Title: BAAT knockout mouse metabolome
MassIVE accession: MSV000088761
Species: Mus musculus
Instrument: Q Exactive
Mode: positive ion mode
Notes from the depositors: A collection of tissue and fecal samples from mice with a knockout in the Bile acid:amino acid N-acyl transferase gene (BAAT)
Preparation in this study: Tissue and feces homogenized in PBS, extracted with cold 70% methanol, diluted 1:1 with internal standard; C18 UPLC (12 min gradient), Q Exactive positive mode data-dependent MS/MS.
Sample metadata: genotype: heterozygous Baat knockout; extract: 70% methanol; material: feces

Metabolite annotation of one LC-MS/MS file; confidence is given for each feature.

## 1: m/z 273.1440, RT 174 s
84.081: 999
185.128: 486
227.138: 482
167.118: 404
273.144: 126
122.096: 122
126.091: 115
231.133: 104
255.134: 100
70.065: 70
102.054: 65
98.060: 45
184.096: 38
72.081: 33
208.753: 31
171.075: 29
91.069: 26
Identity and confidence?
Ion formula C12H21N2O5+; adduct and structure open. (p = 1.00).
Fragment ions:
  273.144 C12H21N2O5+ (precursor)
  255.134 C12H19N2O4+
  231.133 C10H19N2O4+
  227.138 C11H19N2O3+
  185.128 C9H17N2O2+
  167.118 C9H15N2O+
  126.091 C7H12NO+
  122.096 C8H12N+
  102.054 C4H8NO2+
  98.060 C5H8NO+
  84.081 C5H10N+
  70.065 C4H8N+

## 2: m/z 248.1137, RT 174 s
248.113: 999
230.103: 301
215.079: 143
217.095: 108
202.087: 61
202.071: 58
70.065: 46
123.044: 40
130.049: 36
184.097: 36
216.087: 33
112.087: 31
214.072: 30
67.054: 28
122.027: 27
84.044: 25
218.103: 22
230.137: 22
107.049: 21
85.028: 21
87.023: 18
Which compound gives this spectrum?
Ion formula probably C11H14N5O2+. (p = 0.54).
Fragment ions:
  248.113 C11H14N5O2+ (precursor)
  230.103 C11H12N5O+
  218.103 C10H12N5O+
  217.095 C10H11N5O+•
  216.087 C10H10N5O+
  215.079 C10H9N5O+•
  214.072 C10H8N5O+
  202.071 C9H8N5O+
  123.044 C7H7O2+
  112.087 C5H10N3+
  107.049 C7H7O+
  85.028 C4H5O2+
  84.044 C4H6NO+
  70.065 C4H8N+
  67.054 C5H7+
Candidates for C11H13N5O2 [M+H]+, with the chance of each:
  CC(CO)c1cn2c3nc[nH]c3c(=O)n(C)c2n1 (in silico) (18%)
  other (82%)

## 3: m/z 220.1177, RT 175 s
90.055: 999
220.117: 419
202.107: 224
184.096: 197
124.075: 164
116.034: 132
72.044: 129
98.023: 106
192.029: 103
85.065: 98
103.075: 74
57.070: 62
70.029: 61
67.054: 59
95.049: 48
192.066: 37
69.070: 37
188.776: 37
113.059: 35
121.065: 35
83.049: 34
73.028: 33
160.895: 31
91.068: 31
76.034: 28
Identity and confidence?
[M+H]+ of pantothenic acid (C9H17NO5); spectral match. CC(C)(CO)C(O)C(=O)NCCC(=O)O.
Fragment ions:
  220.117 C9H18NO5+ (precursor)
  202.107 C9H16NO4+
  184.096 C9H14NO3+
  124.075 C7H10NO+
  116.034 C4H6NO3+ (piece *C(=O)NCCC(=O)O)
  113.059 C6H9O2+
  103.075 C5H11O2+ (piece *C(O)C(C)(C)CO)
  98.023 C4H4NO2+
  95.049 C6H7O+
  90.055 C3H8NO2+
  85.065 C5H9O+
  73.028 C3H5O2+
  72.044 C3H6NO+
  70.029 C3H4NO+
  69.070 C5H9+
  67.054 C5H7+
  57.070 C4H9+

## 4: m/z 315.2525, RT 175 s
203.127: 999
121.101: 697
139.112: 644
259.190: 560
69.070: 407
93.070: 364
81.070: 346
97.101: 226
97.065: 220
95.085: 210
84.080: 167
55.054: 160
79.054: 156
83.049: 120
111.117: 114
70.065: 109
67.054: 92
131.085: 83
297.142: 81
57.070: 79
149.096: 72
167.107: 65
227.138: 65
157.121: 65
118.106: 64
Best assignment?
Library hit: Dibutyl sebacate; C18H34O4; [M+H]+; CCCCOC(=O)CCCCCCCCC(=O)OCCCC. Regioisomers cannot be ruled out by MS2. Belongs to Lipids and lipid-like molecules > Fatty Acyls.
Fragment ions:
  259.190 C14H27O4+ (piece *OC(=O)CCCCCCCCC(=O)OCCCC)
  203.127 C10H19O4+
  167.107 C10H15O2+
  157.121 C9H17O2+ (piece *CCCCC(=O)OCCCC)
  149.096 C10H13O+
  139.112 C9H15O+
  131.085 C10H11+
  121.101 C9H13+
  111.117 C8H15+
  97.101 C7H13+
  97.065 C6H9O+
  95.085 C7H11+
  93.070 C7H9+
  83.049 C5H7O+
  81.070 C6H9+
  79.054 C6H7+
  69.070 C5H9+
  67.054 C5H7+
  57.070 C4H9+ (piece *CCCC)
  55.054 C4H7+

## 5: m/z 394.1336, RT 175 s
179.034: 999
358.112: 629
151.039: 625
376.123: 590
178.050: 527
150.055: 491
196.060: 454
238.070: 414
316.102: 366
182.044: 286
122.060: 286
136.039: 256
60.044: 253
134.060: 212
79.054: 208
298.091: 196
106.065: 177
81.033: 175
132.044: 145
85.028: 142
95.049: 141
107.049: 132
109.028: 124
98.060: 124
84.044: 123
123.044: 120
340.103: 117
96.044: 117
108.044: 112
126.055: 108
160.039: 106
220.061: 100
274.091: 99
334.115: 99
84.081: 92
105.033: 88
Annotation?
Ion formula C15H24NO11+; adduct and structure open. (p = 1.00).
Fragment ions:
  376.123 C15H22NO10+
  358.112 C15H20NO9+
  340.103 C15H18NO8+
  316.102 C13H18NO8+
  298.091 C13H16NO7+
  274.091 C11H16NO7+
  196.060 C9H10NO4+
  182.044 C8H8NO4+
  179.034 C9H7O4+
  178.050 C9H8NO3+
  160.039 C9H6NO2+
  151.039 C8H7O3+
  150.055 C8H8NO2+
  136.039 C7H6NO2+
  134.060 C8H8NO+
  132.044 C8H6NO+
  126.055 C6H8NO2+
  123.044 C7H7O2+
  122.060 C7H8NO+
  109.028 C6H5O2+
  108.044 C6H6NO+
  107.049 C7H7O+
  106.065 C7H8N+
  105.033 C7H5O+
  98.060 C5H8NO+
  96.044 C5H6NO+
  95.049 C6H7O+
  85.028 C4H5O2+
  84.081 C5H10N+
  84.044 C4H6NO+
  81.033 C5H5O+
  79.054 C6H7+
  60.044 C2H6NO+
